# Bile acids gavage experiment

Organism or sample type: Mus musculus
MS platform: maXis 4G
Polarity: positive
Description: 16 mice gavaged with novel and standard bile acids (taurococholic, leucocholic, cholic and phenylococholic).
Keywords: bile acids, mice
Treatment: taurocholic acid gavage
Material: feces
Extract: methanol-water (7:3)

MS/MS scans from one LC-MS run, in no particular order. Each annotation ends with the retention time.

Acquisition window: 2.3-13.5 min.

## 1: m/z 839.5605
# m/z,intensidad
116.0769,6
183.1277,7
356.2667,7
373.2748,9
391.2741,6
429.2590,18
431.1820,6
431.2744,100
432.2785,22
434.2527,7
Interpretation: The ion is C48H80NaO10+. Class: Steroids and steroid derivatives. Confidence 1.00. RT = 5.3 min

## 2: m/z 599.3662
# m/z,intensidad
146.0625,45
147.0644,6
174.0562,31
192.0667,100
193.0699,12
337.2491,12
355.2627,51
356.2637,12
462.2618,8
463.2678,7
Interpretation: Ion C34H51N2O7+, likely [M+NH4]+ of C34H47NO7; structure open. Class: Steroids and steroid derivatives. Confidence 0.95. RT = 6.4 min.
Chance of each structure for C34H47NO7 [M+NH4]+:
15% CC(CCC(=O)O)C1CCC2C3C(O)CC4CC(OC(=O)CC5C(=O)Nc6ccccc65)CCC4(C)C3CC(O)C12C (in silico)
85% none of these
Peaks:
174.0562 C10H8NO2+
192.0667 C10H10NO3+
337.2491 C19H33N2O3+
355.2627 C24H35O2+
463.2678 C26H39O7+ (C8H12N2 lost)

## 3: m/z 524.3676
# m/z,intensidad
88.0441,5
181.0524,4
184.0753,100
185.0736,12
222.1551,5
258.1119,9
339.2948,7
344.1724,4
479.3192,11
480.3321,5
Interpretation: The ion is C26H55NO7P+. Confidence 1.00. RT = 7.1 min.
Peaks:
184.0753 C12H10NO+

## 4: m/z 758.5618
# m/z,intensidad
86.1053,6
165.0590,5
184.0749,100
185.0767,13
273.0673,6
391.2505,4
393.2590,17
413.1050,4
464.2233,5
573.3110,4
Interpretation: [M+H]+ of PC 34:2, C42H80NO8P (rule-based lipid annotation). Only the total of carbons and double bonds is known. RT = 6.8 min.
Peaks:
273.0673 C15H14O3P+
391.2505 C23H35O5+

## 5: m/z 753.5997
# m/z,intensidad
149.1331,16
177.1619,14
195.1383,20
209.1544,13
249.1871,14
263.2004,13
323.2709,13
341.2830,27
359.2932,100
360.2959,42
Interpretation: The ion is C48H81O6+. Confidence 1.00. RT = 7.2 min.
Peaks:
149.1331 C11H17+
195.1383 C12H19O2+
209.1544 C13H21O2+
249.1871 C16H25O2+
263.2004 C17H27O2+
341.2830 C24H37O+
359.2932 C24H39O2+

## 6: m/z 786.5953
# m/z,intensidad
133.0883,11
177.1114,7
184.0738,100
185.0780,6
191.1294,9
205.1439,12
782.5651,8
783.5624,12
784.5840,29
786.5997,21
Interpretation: Fragments are those of a phosphatidylcholine. Mass fits PC 36:2, C44H84NO8P, as [M+H]+. RT = 9.7 min.
Peaks:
184.0738 C5H15NO4P+
191.1294 C9H19O4+
205.1439 C10H21O4+
786.5997 C44H85NO8P+ (precursor)

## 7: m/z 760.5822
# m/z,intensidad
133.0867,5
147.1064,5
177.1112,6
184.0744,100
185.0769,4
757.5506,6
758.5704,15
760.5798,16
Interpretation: Fragments are those of a phosphatidylcholine. Mass fits PC 34:1, C42H82NO8P, as [M+H]+. Sum composition; the individual chains are not resolved. RT = 10.0 min.
Peaks:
184.0744 C5H15NO4P+
760.5798 C42H83NO8P+ (precursor)

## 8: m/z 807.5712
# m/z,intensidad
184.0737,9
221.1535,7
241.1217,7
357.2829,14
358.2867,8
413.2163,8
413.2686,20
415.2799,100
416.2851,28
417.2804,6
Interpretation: The ion is C48H80NaO8+. Confidence 1.00. RT = 5.6 min.
Peaks:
221.1535 C14H21O2+
415.2799 C24H40NaO4+

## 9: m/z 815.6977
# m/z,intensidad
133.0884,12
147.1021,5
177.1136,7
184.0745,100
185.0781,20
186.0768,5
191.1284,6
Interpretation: Fragments are those of a sphingomyelin. Mass fits SM 42:1;O2, C47H95N2O6P, as [M+H]+. RT = 9.5 min.
Peaks:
147.1021 C7H15O3+
184.0745 C5H15NO4P+

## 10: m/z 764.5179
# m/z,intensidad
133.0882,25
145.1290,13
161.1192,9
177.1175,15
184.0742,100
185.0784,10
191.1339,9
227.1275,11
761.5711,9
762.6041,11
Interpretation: The ion is C43H75NO8P+. Confidence 0.95. RT = 10.1 min.
Peaks:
184.0742 C5H15NO4P+
227.1275 C12H19O4+

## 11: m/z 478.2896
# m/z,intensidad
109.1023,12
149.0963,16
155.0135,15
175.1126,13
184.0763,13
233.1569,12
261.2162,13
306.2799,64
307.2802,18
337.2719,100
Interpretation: The ion is C23H45NO7P+. Class: Glycerophospholipids. Confidence 0.97. RT = 6.3 min.
Peaks:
109.1023 C8H13+
149.0963 C10H13O+
175.1126 C12H15O+
184.0763 C12H10NO+
306.2799 C20H36NO+ (C3H9O6P lost)
337.2719 C21H37O3+ (C2H8NO4P lost)
